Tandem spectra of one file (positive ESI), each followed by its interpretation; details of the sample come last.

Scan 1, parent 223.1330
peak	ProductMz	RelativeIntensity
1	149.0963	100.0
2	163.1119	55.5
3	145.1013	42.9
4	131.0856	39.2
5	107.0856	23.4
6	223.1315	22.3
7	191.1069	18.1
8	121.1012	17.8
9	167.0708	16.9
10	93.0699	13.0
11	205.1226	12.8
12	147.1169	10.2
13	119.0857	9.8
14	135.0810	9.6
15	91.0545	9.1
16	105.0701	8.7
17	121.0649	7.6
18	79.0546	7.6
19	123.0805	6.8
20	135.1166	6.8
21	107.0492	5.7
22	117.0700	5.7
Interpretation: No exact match. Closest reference: Methyl jasmonate, CCC=CCC1C(=O)CCC1CC(=O)OC ([M+H]+ 225.1485), shifted by -2.0157 (-H2). 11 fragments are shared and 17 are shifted. So [M+H]+ of C13H18O3. Most simply two fewer hydrogens (one more ring or double bond), position undetermined. The scaffold is a hypothesis. Retention time: 10.6 min.
Assigned peaks: 223.1315 C13H19O3+ (precursor); 205.1226 C13H17O2+ (H2O lost); 191.1069 C12H15O2+ (CH4O lost); 167.0708 C9H11O3+ (C4H8 lost); 163.1119 C11H15O+ (C2H4O2 lost); 149.0963 C10H13O+ (C3H6O2 lost); 147.1169 C11H15+ (C2H4O3 lost); 145.1013 C11H13+ (C2H6O3 lost); 121.0649 C8H9O+ (C5H10O2 lost); 119.0857 C9H11+ (C4H8O3 lost); 117.0700 C9H9+ (C4H10O3 lost); 107.0856 C8H11+ (C5H8O3 lost); 107.0492 C7H7O+ (C6H12O2 lost); 105.0701 C8H9+ (C5H10O3 lost); 93.0699 C7H9+ (C6H10O3 lost); 91.0545 C7H7+ (C6H12O3 lost); 79.0546 C6H7+ (C7H12O3 lost)

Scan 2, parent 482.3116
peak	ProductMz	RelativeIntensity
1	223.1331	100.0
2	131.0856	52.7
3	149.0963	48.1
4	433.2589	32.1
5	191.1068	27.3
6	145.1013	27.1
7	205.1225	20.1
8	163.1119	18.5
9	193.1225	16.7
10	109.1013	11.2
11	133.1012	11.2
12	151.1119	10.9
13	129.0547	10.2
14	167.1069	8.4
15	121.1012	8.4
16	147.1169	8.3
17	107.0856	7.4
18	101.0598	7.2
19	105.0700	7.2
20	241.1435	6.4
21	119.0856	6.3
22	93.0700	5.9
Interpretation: Ion C26H44NO7+, likely [M+NH4]+ of C26H40O7; structure open. Class: Fatty Acyls. Retention time: 10.4 min.
Assigned peaks: 433.2589 C25H37O6+ (CH7NO lost); 241.1435 C13H21O4+; 223.1331 C13H19O3+; 205.1225 C13H17O2+; 193.1225 C12H17O2+; 191.1068 C12H15O2+; 167.1069 C10H15O2+; 163.1119 C11H15O+; 151.1119 C10H15O+; 149.0963 C10H13O+; 147.1169 C11H15+; 145.1013 C11H13+; 129.0547 C6H9O3+; 119.0856 C9H11+; 109.1013 C8H13+; 107.0856 C8H11+; 105.0700 C8H9+; 101.0598 C5H9O2+; 93.0700 C7H9+

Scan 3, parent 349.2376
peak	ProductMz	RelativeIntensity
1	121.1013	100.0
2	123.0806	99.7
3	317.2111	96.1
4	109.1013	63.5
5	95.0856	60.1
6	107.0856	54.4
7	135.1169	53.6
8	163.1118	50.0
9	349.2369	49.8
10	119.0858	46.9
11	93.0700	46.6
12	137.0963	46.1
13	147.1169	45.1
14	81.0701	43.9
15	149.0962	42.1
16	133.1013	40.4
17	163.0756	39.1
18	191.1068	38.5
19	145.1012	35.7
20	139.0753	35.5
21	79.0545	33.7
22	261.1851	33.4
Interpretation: Ion formula C21H33O4+; adduct and structure open. Retention time: 10.4 min.
Assigned peaks: 349.2369 C21H33O4+ (precursor); 317.2111 C20H29O3+ (CH4O lost); 261.1851 C17H25O2+ (C4H8O2 lost); 191.1068 C12H15O2+ (C9H18O2 lost); 163.1118 C11H15O+ (C10H18O3 lost); 163.0756 C10H11O2+ (C11H22O2 lost); 149.0962 C10H13O+; 147.1169 C11H15+; 145.1012 C11H13+; 139.0753 C8H11O2+; 137.0963 C9H13O+; 135.1169 C10H15+; 119.0858 C9H11+; 109.1013 C8H13+; 107.0856 C8H11+; 95.0856 C7H11+; 93.0700 C7H9+; 81.0701 C6H9+; 79.0545 C6H7+

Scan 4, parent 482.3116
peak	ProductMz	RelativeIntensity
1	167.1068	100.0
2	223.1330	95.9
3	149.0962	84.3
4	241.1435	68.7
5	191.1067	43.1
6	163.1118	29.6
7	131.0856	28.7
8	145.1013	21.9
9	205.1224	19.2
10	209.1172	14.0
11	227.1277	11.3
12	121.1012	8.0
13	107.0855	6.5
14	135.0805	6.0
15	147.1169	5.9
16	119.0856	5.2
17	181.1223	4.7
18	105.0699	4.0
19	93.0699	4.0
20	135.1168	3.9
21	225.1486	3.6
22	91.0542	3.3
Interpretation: Ion C26H44NO7+, likely [M+NH4]+ of C26H40O7; structure open. Retention time: 10.5 min.
Assigned peaks: 241.1435 C13H21O4+; 227.1277 C12H19O4+; 223.1330 C13H19O3+; 209.1172 C12H17O3+; 205.1224 C13H17O2+; 191.1067 C12H15O2+; 181.1223 C11H17O2+; 167.1068 C10H15O2+; 163.1118 C11H15O+; 149.0962 C10H13O+; 147.1169 C11H15+; 145.1013 C11H13+; 135.0805 C9H11O+; 119.0856 C9H11+; 107.0855 C8H11+

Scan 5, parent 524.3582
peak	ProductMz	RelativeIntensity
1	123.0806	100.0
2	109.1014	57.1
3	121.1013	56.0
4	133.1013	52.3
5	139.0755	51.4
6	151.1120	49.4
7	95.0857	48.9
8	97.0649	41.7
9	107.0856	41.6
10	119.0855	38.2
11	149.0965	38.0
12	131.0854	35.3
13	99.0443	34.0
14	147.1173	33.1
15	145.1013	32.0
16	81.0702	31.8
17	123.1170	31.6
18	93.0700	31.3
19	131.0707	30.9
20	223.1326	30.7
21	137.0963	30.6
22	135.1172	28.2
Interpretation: Ion formula C29H50NO7+; adduct and structure open. Retention time: 10.6 min.
Assigned peaks: 223.1326 C13H19O3+; 151.1120 C10H15O+; 149.0965 C10H13O+; 147.1173 C11H15+; 145.1013 C11H13+; 139.0755 C8H11O2+; 137.0963 C9H13O+; 135.1172 C10H15+; 131.0707 C6H11O3+; 123.1170 C9H15+; 119.0855 C9H11+; 109.1014 C8H13+; 107.0856 C8H11+; 99.0443 C5H7O2+; 97.0649 C6H9O+; 95.0857 C7H11+; 93.0700 C7H9+; 81.0702 C6H9+

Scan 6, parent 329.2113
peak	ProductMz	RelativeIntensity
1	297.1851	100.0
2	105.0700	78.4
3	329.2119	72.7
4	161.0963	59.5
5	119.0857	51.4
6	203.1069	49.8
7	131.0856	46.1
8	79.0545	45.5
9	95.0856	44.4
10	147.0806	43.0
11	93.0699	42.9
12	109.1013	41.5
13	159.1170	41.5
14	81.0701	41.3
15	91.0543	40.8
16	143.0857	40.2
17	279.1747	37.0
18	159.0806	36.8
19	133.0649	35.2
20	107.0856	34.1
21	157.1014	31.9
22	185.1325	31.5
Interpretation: Ion formula C21H29O3+; adduct and structure open. Retention time: 10.5 min.
Assigned peaks: 329.2119 C21H29O3+ (precursor); 297.1851 C20H25O2+ (CH4O lost); 279.1747 C20H23O+ (CH6O2 lost); 203.1069 C13H15O2+ (C8H14O lost); 185.1325 C14H17+ (C7H12O3 lost); 161.0963 C11H13O+ (C10H16O2 lost); 159.1170 C12H15+ (C9H14O3 lost); 159.0806 C11H11O+ (C10H18O2 lost); 157.1014 C12H13+ (C9H16O3 lost); 147.0806 C10H11O+ (C11H18O2 lost); 143.0857 C11H11+ (C10H18O3 lost); 133.0649 C9H9O+ (C12H20O2 lost); 119.0857 C9H11+; 109.1013 C8H13+; 107.0856 C8H11+; 105.0700 C8H9+; 95.0856 C7H11+; 93.0699 C7H9+; 91.0543 C7H7+; 81.0701 C6H9+; 79.0545 C6H7+

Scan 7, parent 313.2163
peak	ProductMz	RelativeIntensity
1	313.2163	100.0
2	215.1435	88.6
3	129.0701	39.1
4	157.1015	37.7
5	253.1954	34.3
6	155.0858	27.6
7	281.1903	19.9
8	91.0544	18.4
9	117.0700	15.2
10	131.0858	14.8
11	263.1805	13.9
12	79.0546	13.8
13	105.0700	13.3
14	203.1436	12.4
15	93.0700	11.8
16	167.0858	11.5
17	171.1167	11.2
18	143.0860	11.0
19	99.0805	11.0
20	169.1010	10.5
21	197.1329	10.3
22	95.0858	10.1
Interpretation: Ion formula C21H29O2+; adduct and structure open. Retention time: 10.7 min.
Assigned peaks: 313.2163 C21H29O2+ (precursor); 281.1903 C20H25O+ (CH4O lost); 263.1805 C20H23+ (CH6O2 lost); 253.1954 C19H25+ (C2H4O2 lost); 215.1435 C15H19O+ (C6H10O lost); 203.1436 C14H19O+ (C7H10O lost); 197.1329 C15H17+ (C6H12O2 lost); 171.1167 C13H15+ (C8H14O2 lost); 169.1010 C13H13+ (C8H16O2 lost); 167.0858 C13H11+ (C8H18O2 lost); 157.1015 C12H13+ (C9H16O2 lost); 155.0858 C12H11+ (C9H18O2 lost); 143.0860 C11H11+ (C10H18O2 lost); 129.0701 C10H9+ (C11H20O2 lost); 117.0700 C9H9+ (C12H20O2 lost); 105.0700 C8H9+; 99.0805 C6H11O+; 95.0858 C7H11+; 93.0700 C7H9+; 91.0544 C7H7+; 79.0546 C6H7+

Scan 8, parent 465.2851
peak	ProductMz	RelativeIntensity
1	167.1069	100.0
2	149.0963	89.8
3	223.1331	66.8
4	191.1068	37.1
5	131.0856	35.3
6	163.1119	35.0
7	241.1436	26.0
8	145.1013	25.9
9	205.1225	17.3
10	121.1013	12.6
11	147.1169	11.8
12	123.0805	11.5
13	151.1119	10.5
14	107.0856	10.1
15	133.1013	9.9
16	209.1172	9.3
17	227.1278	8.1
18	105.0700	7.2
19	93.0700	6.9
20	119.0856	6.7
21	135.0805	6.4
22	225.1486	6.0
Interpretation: Ion formula C26H41O7+; adduct and structure open. Retention time: 10.5 min.
Assigned peaks: 241.1436 C13H21O4+; 227.1278 C12H19O4+; 225.1486 C13H21O3+; 223.1331 C13H19O3+; 209.1172 C12H17O3+; 205.1225 C13H17O2+; 191.1068 C12H15O2+; 167.1069 C10H15O2+; 163.1119 C11H15O+; 151.1119 C10H15O+; 149.0963 C10H13O+; 147.1169 C11H15+; 145.1013 C11H13+; 135.0805 C9H11O+; 119.0856 C9H11+; 107.0856 C8H11+; 105.0700 C8H9+; 93.0700 C7H9+

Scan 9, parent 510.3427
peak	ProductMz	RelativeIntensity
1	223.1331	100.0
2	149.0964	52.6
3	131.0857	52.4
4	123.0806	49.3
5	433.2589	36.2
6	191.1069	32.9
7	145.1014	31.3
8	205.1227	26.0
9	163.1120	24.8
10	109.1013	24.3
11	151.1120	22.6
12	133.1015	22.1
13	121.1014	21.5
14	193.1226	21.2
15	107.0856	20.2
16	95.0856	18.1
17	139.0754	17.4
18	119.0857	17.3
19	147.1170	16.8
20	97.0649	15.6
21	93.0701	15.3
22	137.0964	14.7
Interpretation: Ion C28H48NO7+, likely [M+NH4]+ of C28H44O7; structure open. Retention time: 10.4 min.
Assigned peaks: 433.2589 C25H37O6+ (C3H11NO lost); 223.1331 C13H19O3+; 205.1227 C13H17O2+; 193.1226 C12H17O2+; 191.1069 C12H15O2+; 163.1120 C11H15O+; 151.1120 C10H15O+; 149.0964 C10H13O+; 147.1170 C11H15+; 145.1014 C11H13+; 139.0754 C8H11O2+; 137.0964 C9H13O+; 119.0857 C9H11+; 109.1013 C8H13+; 107.0856 C8H11+; 97.0649 C6H9O+; 95.0856 C7H11+; 93.0701 C7H9+

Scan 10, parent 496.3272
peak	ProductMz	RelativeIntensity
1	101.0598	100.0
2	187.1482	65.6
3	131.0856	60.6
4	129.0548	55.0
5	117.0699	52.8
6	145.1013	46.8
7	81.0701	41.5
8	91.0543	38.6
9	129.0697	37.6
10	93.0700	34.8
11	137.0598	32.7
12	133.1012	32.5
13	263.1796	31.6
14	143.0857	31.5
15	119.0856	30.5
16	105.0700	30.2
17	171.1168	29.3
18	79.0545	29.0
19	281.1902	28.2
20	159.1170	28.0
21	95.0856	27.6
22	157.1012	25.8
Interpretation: Ion C27H46NO7+, likely [M+NH4]+ of C27H42O7; structure open. Retention time: 10.4 min.
Assigned peaks: 263.1796 C20H23+; 187.1482 C14H19+; 171.1168 C13H15+; 159.1170 C12H15+; 157.1012 C12H13+; 145.1013 C11H13+; 143.0857 C11H11+; 137.0598 C8H9O2+; 129.0697 C10H9+; 129.0548 C6H9O3+; 119.0856 C9H11+; 117.0699 C9H9+; 105.0700 C8H9+; 101.0598 C5H9O2+; 95.0856 C7H11+; 93.0700 C7H9+; 91.0543 C7H7+; 81.0701 C6H9+; 79.0545 C6H7+

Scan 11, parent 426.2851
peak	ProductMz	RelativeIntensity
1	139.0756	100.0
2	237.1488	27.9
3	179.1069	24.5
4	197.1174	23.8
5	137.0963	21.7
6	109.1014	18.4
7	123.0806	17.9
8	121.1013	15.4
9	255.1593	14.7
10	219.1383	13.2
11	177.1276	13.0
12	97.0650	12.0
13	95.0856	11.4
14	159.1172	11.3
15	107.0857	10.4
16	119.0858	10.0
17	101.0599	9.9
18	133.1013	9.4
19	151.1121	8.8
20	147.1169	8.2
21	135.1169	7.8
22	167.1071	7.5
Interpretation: Ion formula C23H40NO6+; adduct and structure open. Retention time: 10.5 min.
Assigned peaks: 255.1593 C14H23O4+ (C9H17NO2 lost); 237.1488 C14H21O3+ (C9H19NO3 lost); 219.1383 C14H19O2+; 197.1174 C11H17O3+; 179.1069 C11H15O2+; 177.1276 C12H17O+; 167.1071 C10H15O2+; 159.1172 C12H15+; 151.1121 C10H15O+; 147.1169 C11H15+; 139.0756 C8H11O2+; 137.0963 C9H13O+; 135.1169 C10H15+; 119.0858 C9H11+; 109.1014 C8H13+; 107.0857 C8H11+; 101.0599 C5H9O2+; 97.0650 C6H9O+; 95.0856 C7H11+

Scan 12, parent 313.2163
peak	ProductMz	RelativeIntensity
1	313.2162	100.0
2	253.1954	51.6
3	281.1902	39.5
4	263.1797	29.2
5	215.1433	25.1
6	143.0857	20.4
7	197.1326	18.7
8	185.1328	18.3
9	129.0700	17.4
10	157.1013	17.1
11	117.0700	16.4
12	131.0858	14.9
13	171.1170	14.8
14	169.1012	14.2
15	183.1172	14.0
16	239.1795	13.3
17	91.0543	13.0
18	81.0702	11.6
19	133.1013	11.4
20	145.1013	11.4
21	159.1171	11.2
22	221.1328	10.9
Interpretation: Ion formula C21H29O2+; adduct and structure open. Retention time: 10.6 min.
Assigned peaks: 313.2162 C21H29O2+ (precursor); 281.1902 C20H25O+ (CH4O lost); 263.1797 C20H23+ (CH6O2 lost); 253.1954 C19H25+ (C2H4O2 lost); 239.1795 C18H23+ (C3H6O2 lost); 215.1433 C15H19O+ (C6H10O lost); 197.1326 C15H17+ (C6H12O2 lost); 185.1328 C14H17+ (C7H12O2 lost); 183.1172 C14H15+ (C7H14O2 lost); 171.1170 C13H15+ (C8H14O2 lost); 169.1012 C13H13+ (C8H16O2 lost); 159.1171 C12H15+ (C9H14O2 lost); 157.1013 C12H13+ (C9H16O2 lost); 145.1013 C11H13+ (C10H16O2 lost); 143.0857 C11H11+ (C10H18O2 lost); 129.0700 C10H9+ (C11H20O2 lost); 117.0700 C9H9+ (C12H20O2 lost); 91.0543 C7H7+; 81.0702 C6H9+

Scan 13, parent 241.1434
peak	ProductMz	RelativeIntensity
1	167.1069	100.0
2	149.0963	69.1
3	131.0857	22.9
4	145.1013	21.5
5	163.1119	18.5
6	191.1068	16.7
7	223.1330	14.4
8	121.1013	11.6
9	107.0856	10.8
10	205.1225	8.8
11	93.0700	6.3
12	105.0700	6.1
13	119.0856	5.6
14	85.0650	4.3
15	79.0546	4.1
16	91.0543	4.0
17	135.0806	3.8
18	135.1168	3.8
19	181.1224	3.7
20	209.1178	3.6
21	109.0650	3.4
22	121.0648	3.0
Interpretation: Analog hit: Methyl jasmonate | CCC=CCC1C(=O)CCC1CC(=O)OC | [M+H]+ | delta +15.9949 | +O. 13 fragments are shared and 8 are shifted. Likely C13H20O4, observed as [M+H]+. The link is tentative. Co-elutes with scan 8, which gives this ion as a fragment: possibly formed in the source. Retention time: 10.6 min.
Assigned peaks: 223.1330 C13H19O3+ (H2O lost); 209.1178 C12H17O3+ (CH4O lost); 191.1068 C12H15O2+ (CH6O2 lost); 181.1224 C11H17O2+ (C2H4O2 lost); 167.1069 C10H15O2+ (C3H6O2 lost); 163.1119 C11H15O+ (C2H6O3 lost); 149.0963 C10H13O+ (C3H8O3 lost); 135.0806 C9H11O+ (C4H10O3 lost); 121.0648 C8H9O+ (C5H12O3 lost); 119.0856 C9H11+ (C4H10O4 lost); 109.0650 C7H9O+ (C6H12O3 lost); 107.0856 C8H11+ (C5H10O4 lost); 105.0700 C8H9+ (C5H12O4 lost); 93.0700 C7H9+ (C6H12O4 lost); 91.0543 C7H7+ (C6H14O4 lost)

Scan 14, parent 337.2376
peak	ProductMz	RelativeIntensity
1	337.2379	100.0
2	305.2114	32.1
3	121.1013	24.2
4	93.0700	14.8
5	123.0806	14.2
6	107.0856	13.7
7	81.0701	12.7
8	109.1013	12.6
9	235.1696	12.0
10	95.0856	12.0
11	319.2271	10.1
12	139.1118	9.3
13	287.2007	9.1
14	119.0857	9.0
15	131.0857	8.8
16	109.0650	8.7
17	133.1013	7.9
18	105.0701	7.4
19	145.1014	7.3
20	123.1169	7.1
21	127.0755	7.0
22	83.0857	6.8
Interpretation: Ion formula C20H33O4+; adduct and structure open. Retention time: 10.4 min.
Assigned peaks: 337.2379 C20H33O4+ (precursor); 319.2271 C20H31O3+ (H2O lost); 305.2114 C19H29O3+ (CH4O lost); 287.2007 C19H27O2+ (CH6O2 lost); 235.1696 C15H23O2+ (C5H10O2 lost); 145.1014 C11H13+ (C9H20O4 lost); 139.1118 C9H15O+ (C11H18O3 lost); 127.0755 C7H11O2+; 123.1169 C9H15+; 119.0857 C9H11+; 109.1013 C8H13+; 109.0650 C7H9O+; 107.0856 C8H11+; 105.0701 C8H9+; 95.0856 C7H11+; 93.0700 C7H9+; 83.0857 C6H11+; 81.0701 C6H9+

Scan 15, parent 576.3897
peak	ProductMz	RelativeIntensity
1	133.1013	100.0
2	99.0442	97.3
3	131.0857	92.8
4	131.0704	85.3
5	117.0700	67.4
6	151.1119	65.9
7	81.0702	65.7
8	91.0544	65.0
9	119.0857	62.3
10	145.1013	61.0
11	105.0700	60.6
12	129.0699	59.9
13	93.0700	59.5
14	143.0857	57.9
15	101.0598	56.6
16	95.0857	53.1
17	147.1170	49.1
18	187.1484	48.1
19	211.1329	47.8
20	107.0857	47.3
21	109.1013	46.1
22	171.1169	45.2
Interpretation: Ion formula probably C33H54NO7+. Retention time: 10.7 min.
Assigned peaks: 211.1329 C12H19O3+; 187.1484 C14H19+; 171.1169 C13H15+; 151.1119 C10H15O+; 147.1170 C11H15+; 145.1013 C11H13+; 143.0857 C11H11+; 131.0704 C6H11O3+; 129.0699 C10H9+; 119.0857 C9H11+; 117.0700 C9H9+; 109.1013 C8H13+; 107.0857 C8H11+; 105.0700 C8H9+; 101.0598 C5H9O2+; 99.0442 C5H7O2+; 95.0857 C7H11+; 93.0700 C7H9+; 91.0544 C7H7+; 81.0702 C6H9+

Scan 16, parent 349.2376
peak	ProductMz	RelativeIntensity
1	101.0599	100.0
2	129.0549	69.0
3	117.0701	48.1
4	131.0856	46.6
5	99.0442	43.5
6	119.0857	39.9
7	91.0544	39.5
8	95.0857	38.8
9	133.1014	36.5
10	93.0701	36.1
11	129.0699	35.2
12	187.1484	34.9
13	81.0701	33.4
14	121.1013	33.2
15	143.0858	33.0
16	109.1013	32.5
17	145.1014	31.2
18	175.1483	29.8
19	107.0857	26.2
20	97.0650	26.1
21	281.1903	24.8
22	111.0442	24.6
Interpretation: Ion formula C21H33O4+; adduct and structure open. Retention time: 10.8 min.
Assigned peaks: 281.1903 C20H25O+ (CH8O3 lost); 187.1484 C14H19+ (C7H14O4 lost); 175.1483 C13H19+ (C8H14O4 lost); 145.1014 C11H13+; 143.0858 C11H11+; 129.0699 C10H9+; 129.0549 C6H9O3+; 119.0857 C9H11+; 117.0701 C9H9+; 111.0442 C6H7O2+; 109.1013 C8H13+; 107.0857 C8H11+; 101.0599 C5H9O2+; 99.0442 C5H7O2+; 97.0650 C6H9O+; 95.0857 C7H11+; 93.0701 C7H9+; 91.0544 C7H7+; 81.0701 C6H9+

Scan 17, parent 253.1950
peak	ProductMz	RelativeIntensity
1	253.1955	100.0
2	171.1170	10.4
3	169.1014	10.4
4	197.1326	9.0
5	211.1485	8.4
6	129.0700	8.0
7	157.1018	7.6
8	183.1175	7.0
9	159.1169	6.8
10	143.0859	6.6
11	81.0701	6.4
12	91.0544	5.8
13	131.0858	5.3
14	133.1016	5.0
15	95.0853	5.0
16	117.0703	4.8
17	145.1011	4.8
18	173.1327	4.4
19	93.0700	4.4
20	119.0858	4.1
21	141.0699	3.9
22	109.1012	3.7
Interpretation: Ion formula C19H25+; adduct and structure open. Retention time: 10.9 min.
Assigned peaks: 253.1955 C19H25+ (precursor); 211.1485 C16H19+ (C3H6 lost); 197.1326 C15H17+ (C4H8 lost); 183.1175 C14H15+ (C5H10 lost); 173.1327 C13H17+ (C6H8 lost); 171.1170 C13H15+ (C6H10 lost); 169.1014 C13H13+ (C6H12 lost); 159.1169 C12H15+ (C7H10 lost); 157.1018 C12H13+ (C7H12 lost); 145.1011 C11H13+ (C8H12 lost); 143.0859 C11H11+ (C8H14 lost); 141.0699 C11H9+ (C8H16 lost); 129.0700 C10H9+ (C9H16 lost); 119.0858 C9H11+ (C10H14 lost); 117.0703 C9H9+ (C10H16 lost); 109.1012 C8H13+ (C11H12 lost); 95.0853 C7H11+ (C12H14 lost); 93.0700 C7H9+ (C12H16 lost); 91.0544 C7H7+ (C12H18 lost); 81.0701 C6H9+ (C13H16 lost)

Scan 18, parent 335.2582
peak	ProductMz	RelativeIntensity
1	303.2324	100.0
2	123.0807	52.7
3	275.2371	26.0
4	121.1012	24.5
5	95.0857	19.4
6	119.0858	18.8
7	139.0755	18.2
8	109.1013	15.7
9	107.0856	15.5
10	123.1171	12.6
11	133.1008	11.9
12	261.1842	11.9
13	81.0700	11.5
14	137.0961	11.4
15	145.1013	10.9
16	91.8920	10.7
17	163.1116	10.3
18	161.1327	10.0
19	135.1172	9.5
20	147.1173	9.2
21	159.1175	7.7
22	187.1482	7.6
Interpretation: Ion formula C21H35O3+; adduct and structure open. Retention time: 10.9 min.
Assigned peaks: 303.2324 C20H31O2+ (CH4O lost); 275.2371 C19H31O+ (C2H4O2 lost); 187.1482 C14H19+ (C7H16O3 lost); 163.1116 C11H15O+ (C10H20O2 lost); 161.1327 C12H17+ (C9H18O3 lost); 159.1175 C12H15+ (C9H20O3 lost); 147.1173 C11H15+ (C10H20O3 lost); 145.1013 C11H13+ (C10H22O3 lost); 139.0755 C8H11O2+ (C13H24O lost); 137.0961 C9H13O+ (C12H22O2 lost); 135.1172 C10H15+; 123.1171 C9H15+; 119.0858 C9H11+; 109.1013 C8H13+; 107.0856 C8H11+; 95.0857 C7H11+; 81.0700 C6H9+

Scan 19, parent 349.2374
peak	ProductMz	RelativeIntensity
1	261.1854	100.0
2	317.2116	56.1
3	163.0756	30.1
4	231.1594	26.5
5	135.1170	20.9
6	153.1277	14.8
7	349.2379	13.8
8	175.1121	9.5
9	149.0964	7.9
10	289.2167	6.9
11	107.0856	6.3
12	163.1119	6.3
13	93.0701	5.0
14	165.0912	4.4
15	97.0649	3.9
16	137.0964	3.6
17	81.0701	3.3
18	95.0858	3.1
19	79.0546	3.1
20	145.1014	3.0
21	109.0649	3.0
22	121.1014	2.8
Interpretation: Ion formula C21H33O4+; adduct and structure open. Retention time: 10.9 min.
Assigned peaks: 349.2379 C21H33O4+ (precursor); 317.2116 C20H29O3+ (CH4O lost); 289.2167 C19H29O2+ (C2H4O2 lost); 261.1854 C17H25O2+ (C4H8O2 lost); 231.1594 C12H23O4+ (C9H10 lost); 175.1121 C12H15O+ (C9H18O3 lost); 165.0912 C10H13O2+ (C11H20O2 lost); 163.1119 C11H15O+ (C10H18O3 lost); 163.0756 C10H11O2+ (C11H22O2 lost); 153.1277 C10H17O+ (C11H16O3 lost); 149.0964 C10H13O+; 135.1170 C10H15+; 107.0856 C8H11+; 93.0701 C7H9+

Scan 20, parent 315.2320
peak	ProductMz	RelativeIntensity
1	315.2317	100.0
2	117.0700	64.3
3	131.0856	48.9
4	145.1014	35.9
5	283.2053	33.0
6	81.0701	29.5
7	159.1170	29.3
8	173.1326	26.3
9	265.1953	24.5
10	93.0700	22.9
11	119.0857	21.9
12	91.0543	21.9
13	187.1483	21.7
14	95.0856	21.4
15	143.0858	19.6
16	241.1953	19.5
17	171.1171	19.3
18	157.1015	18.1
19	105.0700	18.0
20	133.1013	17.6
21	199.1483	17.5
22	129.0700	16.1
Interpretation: Ion formula C21H31O2+; adduct and structure open. Retention time: 10.6 min.
Assigned peaks: 315.2317 C21H31O2+ (precursor); 283.2053 C20H27O+ (CH4O lost); 265.1953 C20H25+ (CH6O2 lost); 241.1953 C18H25+ (C3H6O2 lost); 199.1483 C15H19+ (C6H12O2 lost); 187.1483 C14H19+ (C7H12O2 lost); 173.1326 C13H17+ (C8H14O2 lost); 171.1171 C13H15+ (C8H16O2 lost); 159.1170 C12H15+ (C9H16O2 lost); 157.1015 C12H13+ (C9H18O2 lost); 145.1014 C11H13+ (C10H18O2 lost); 143.0858 C11H11+ (C10H20O2 lost); 129.0700 C10H9+ (C11H22O2 lost); 119.0857 C9H11+ (C12H20O2 lost); 117.0700 C9H9+ (C12H22O2 lost); 105.0700 C8H9+; 95.0856 C7H11+; 93.0700 C7H9+; 91.0543 C7H7+; 81.0701 C6H9+

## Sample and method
Source: Pseudo-nitzschia cuspidata
Instrument: Q Exactive
Method: Q Exactive
Treatment: jasmonic acid
Data set: 220420 PcuspJA EnvMetabOrbi
Tags: Ocean
Accession: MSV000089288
